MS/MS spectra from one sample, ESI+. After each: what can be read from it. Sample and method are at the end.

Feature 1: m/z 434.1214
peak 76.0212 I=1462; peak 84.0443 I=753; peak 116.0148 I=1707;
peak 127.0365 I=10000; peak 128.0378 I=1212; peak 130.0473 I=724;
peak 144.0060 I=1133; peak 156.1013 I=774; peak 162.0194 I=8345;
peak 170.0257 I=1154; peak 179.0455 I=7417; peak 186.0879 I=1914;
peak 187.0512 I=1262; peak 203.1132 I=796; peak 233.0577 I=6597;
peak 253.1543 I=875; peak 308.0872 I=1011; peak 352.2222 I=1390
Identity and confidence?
Likely formula C16H23N3O9S ([M+H]+, ion C16H24N3O9S+). Class: Carboxylic acids and derivatives. Retention time: 0.6 min.

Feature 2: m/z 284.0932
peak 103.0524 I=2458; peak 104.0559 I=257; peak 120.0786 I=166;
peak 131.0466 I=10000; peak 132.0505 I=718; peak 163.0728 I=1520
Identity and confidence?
Not annotated. Retention time: 2.9 min.

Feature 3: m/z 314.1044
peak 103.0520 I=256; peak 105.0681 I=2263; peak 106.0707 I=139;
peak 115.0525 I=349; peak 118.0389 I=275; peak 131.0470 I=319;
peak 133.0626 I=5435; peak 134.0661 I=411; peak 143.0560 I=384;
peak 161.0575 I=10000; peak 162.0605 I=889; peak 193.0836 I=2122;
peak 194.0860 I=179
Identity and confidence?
No annotation. Retention time: 3.1 min.

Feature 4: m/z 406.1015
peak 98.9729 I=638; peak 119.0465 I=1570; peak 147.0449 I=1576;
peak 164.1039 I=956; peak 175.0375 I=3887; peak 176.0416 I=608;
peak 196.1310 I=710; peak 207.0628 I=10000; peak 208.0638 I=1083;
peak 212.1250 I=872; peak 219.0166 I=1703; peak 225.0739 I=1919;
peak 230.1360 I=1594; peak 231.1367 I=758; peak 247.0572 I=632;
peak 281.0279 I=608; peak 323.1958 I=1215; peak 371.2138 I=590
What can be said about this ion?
Level 4: C16H18F3N3O4S | [M+H]+. Retention time: 3.2 min.

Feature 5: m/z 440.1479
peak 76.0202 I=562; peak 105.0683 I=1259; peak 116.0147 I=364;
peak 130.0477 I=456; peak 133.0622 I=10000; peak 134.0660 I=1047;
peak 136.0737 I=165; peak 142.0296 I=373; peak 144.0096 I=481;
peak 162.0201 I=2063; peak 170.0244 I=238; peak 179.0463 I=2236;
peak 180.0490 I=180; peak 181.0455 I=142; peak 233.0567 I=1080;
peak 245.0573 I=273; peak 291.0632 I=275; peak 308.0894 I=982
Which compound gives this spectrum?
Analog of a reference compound (COc1cc(CNC(CCC(=O)NC(CS)C(=O)NCC(=O)O)C(=O)O)cc(OC)c1O); mass difference -34.0055, -H2O2. So [M+H]+ of C19H25N3O7S. Suggests H2O2 fewer. The scaffold is a hypothesis. Retention time: 3.4 min.

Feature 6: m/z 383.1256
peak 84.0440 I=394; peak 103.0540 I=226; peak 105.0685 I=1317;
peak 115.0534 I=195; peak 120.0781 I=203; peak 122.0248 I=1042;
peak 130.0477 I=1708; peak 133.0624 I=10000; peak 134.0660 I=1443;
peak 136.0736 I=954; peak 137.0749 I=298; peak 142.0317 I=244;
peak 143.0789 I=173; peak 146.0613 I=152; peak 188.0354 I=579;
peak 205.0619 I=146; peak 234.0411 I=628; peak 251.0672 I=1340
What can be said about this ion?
Likely formula C17H22N2O6S ([M+H]+, ion C17H23N2O6S+). Class: Carboxylic acids and derivatives. Retention time: 3.5 min.
Chance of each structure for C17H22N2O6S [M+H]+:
- O=C(CCC(NCC=Cc1ccc(O)cc1)C(=O)O)NC(CS)C(=O)O (in silico), p=19%
- NC(CCC(=O)NC(CSCC=Cc1ccc(O)cc1)C(=O)O)C(=O)O, p=14%
- other, p=67%

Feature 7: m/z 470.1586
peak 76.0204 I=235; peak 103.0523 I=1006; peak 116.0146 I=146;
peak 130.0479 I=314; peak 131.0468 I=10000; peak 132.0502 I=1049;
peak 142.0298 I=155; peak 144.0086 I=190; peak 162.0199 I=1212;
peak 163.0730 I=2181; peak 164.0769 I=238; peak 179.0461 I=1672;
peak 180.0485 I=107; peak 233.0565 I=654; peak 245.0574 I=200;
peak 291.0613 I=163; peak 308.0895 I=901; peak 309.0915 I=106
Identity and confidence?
Likely formula C20H27N3O8S ([M+H]+, ion C20H28N3O8S+). Class: Carboxylic acids and derivatives. Retention time: 3.5 min.
Chance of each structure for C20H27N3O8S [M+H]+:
- COc1cc(C=CCSCC(NC(=O)CCC(N)C(=O)O)C(=O)NCC(=O)O)ccc1O, p=23%
- COc1cc(C=CCNC(CCC(=O)NC(CS)C(=O)NCC(=O)O)C(=O)O)ccc1O (in silico), p=5%
- other, p=72%

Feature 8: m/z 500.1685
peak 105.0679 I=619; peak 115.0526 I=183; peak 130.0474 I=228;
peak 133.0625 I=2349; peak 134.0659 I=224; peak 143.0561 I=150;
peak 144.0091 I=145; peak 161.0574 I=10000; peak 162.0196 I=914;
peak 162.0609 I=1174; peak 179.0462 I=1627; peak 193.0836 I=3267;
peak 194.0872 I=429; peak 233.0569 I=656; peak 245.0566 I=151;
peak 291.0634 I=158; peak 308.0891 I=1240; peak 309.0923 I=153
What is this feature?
Likely formula C21H29N3O9S ([M+H]+, ion C21H30N3O9S+). Class: Carboxylic acids and derivatives. Retention time: 3.6 min.
Chance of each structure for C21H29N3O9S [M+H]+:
- S-sinapylglutathione, COc1cc(C=CCSCC(NC(=O)CCC(N)C(=O)O)C(=O)NCC(=O)O)cc(OC)c1O, p=43%
- sinapyl-glutathione, COc1cc(C=CCNC(CCC(=O)NC(CS)C(=O)NCC(=O)O)C(=O)O)cc(OC)c1O, p=6%
- other, p=51%

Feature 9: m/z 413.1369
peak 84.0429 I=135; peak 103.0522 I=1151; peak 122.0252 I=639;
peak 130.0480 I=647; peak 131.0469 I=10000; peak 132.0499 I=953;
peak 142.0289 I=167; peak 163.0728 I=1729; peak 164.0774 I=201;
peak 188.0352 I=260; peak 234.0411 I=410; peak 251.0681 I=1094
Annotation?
Main product ions: 188.0352 C10H6NO3+, 163.0728 C5H11N2O4+, 131.0469 C4H7N2O3+, 130.0480 C5H8NO3+, 84.0429 C4H6NO+. Level 2: C18H24N2O7S | [M+H]+ | COc1cc(C=CCNC(CCC(=O)NC(CS)C(=O)O)C(=O)O)ccc1O. Retention time: 3.6 min.

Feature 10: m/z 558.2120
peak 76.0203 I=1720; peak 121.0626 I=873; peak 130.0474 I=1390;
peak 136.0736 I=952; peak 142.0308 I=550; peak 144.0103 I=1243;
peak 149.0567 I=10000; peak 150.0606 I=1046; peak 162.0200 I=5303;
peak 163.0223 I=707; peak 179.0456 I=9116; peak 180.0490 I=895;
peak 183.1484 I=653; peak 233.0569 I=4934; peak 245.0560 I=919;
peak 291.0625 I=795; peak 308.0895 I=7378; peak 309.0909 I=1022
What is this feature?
Fragments: 179.0456 C8H7N2O3+, 149.0567 C4H9N2O4+. Likely formula C24H35N3O10S ([M+H]+, ion C24H36N3O10S+). Class: Carboxylic acids and derivatives. Retention time: 3.8 min.

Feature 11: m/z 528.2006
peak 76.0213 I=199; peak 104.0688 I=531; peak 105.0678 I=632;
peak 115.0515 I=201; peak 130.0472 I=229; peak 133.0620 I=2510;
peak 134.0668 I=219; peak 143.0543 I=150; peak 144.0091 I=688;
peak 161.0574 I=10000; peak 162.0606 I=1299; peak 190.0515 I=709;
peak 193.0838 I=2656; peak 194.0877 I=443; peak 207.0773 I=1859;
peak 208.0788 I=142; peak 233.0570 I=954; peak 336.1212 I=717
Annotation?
Main product ions: 161.0574 C5H9N2O4+, 133.0620 C4H9N2O3+, 104.0688 C4H10NO2+. Likely formula C23H33N3O9S ([M+H]+, ion C23H34N3O9S+). Retention time: 4.1 min.
Chance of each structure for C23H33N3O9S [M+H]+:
- CCOC(=O)CNC(=O)C(CSCC=Cc1cc(OC)c(O)c(OC)c1)NC(=O)CCC(N)C(=O)O (in silico), p=21%
- other, p=79%

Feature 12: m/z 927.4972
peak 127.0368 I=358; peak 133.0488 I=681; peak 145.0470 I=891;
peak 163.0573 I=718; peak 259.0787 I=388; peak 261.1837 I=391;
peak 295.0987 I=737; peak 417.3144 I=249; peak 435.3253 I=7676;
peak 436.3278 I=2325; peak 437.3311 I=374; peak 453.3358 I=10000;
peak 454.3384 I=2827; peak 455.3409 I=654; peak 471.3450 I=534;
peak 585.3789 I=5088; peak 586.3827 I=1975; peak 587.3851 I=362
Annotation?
Likely formula C47H74O18 ([M+H]+, ion C47H75O18+). Retention time: 4.6 min.

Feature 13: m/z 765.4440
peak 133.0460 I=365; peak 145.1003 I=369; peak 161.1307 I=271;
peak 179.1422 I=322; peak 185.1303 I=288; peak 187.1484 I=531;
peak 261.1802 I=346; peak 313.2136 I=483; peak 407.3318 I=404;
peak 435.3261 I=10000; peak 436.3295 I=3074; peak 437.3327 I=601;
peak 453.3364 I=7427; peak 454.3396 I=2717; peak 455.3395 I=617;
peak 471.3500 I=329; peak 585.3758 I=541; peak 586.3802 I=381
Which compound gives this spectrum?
Peaks explained: 453.3364 C30H45O3+, 435.3261 C30H43O2+. Composition C41H65O13+; not identified further. Retention time: 5.1 min.

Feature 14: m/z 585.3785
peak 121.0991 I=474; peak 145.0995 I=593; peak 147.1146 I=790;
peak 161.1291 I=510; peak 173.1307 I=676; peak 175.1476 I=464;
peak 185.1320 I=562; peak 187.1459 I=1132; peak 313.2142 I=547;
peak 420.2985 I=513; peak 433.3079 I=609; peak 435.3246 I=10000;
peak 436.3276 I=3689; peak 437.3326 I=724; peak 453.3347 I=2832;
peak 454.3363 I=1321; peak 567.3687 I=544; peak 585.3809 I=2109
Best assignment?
Fragment formulas: 453.3347 C30H45O3+, 435.3246 C30H43O2+. Composition C35H53O7+; not identified further. Retention time: 5.4 min.

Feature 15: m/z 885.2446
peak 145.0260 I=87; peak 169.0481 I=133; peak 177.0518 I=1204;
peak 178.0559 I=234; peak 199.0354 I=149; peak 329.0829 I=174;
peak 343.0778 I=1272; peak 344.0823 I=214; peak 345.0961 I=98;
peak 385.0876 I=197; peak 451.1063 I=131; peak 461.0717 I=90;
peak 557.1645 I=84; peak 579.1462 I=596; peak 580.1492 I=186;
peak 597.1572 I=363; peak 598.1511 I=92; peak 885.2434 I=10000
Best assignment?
Fragments: 199.0354 C10H8NaO3+, 177.0518 C8H10NaO3+, 145.0260 C7H6NaO2+. COc1cc(C=CC(=O)OCC2OC(COC(C)=O)(OC3OC(COC(C)=O)C(OC(C)=O)C(O)C3OC(C)=O)C(OC(=O)C=Cc3ccc(O)c(OC)c3)C2O)ccc1O or a close isomer (C40H46O21, [M+Na]+). Class: Carboxylic acids and derivatives. Retention time: 5.5 min.
Chance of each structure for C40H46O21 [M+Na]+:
- COc1cc(C=CC(=O)OCC2OC(COC(C)=O)(OC3OC(COC(C)=O)C(OC(C)=O)C(O)C3OC(C)=O)C(OC(=O)C=Cc3ccc(O)c(OC)c3)C2O)ccc1O, p=17%
- COc1cc(C=CC(=O)OCC2OC(COC(C)=O)(OC3OC(COC(C)=O)C(O)C(OC(C)=O)C3OC(C)=O)C(OC(=O)C=Cc3ccc(O)c(OC)c3)C2O)ccc1O, p=10%
- COc1cc(C=CC(=O)OCC2OC(COC(C)=O)(OC3OC(COC(C)=O)C(OC(C)=O)C(OC(C)=O)C3O)C(OC(=O)C=Cc3ccc(O)c(OC)c3)C2O)ccc1O, p=6%
- COc1cc(C=CC(=O)OCC2OC(CO)(OC3OC(COC(C)=O)C(OC(C)=O)C(O)C3OC(C)=O)C(OC(=O)C=Cc3ccc(OC(C)=O)c(OC)c3)C2O)ccc1O (in silico), p=4%
- other, p=63%

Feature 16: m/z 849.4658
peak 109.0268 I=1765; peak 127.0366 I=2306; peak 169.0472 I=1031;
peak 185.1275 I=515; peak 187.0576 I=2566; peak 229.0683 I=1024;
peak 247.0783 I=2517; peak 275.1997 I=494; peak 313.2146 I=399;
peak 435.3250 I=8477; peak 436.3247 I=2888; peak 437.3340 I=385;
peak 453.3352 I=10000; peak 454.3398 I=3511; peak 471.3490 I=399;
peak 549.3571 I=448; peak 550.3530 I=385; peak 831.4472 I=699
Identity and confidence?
Peaks explained: 453.3352 C30H45O3+, 435.3250 C30H43O2+, 247.0783 C10H15O7+, 109.0268 C6H5O2+. Composition C45H69O15+; not identified further. Class: Steroids and steroid derivatives. Retention time: 5.7 min.

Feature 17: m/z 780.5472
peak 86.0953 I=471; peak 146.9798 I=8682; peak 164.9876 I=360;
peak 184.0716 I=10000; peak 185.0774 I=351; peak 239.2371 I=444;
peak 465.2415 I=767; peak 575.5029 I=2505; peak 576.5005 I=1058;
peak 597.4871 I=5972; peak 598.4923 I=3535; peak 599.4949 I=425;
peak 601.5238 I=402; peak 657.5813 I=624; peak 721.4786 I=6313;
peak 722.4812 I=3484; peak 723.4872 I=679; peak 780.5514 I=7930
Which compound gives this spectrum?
Fragments: 722.4812 C38H70NNaO8P+, 721.4786 C39H71NaO8P+. Composition C42H80NNaO8P+; not identified further. Class: Glycerophospholipids. Retention time: 9.0 min.

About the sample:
Source given for the study: food metagenome
Acquired on: maXis
Study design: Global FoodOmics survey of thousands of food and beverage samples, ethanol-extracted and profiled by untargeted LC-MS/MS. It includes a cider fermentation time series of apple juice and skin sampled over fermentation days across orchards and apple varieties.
This injection: material: food; method: C18 reverse phase, positive ESI, maXis Impact HD; extract: ethanol-water
Data set: GFOP - Food - Plate1-26;28
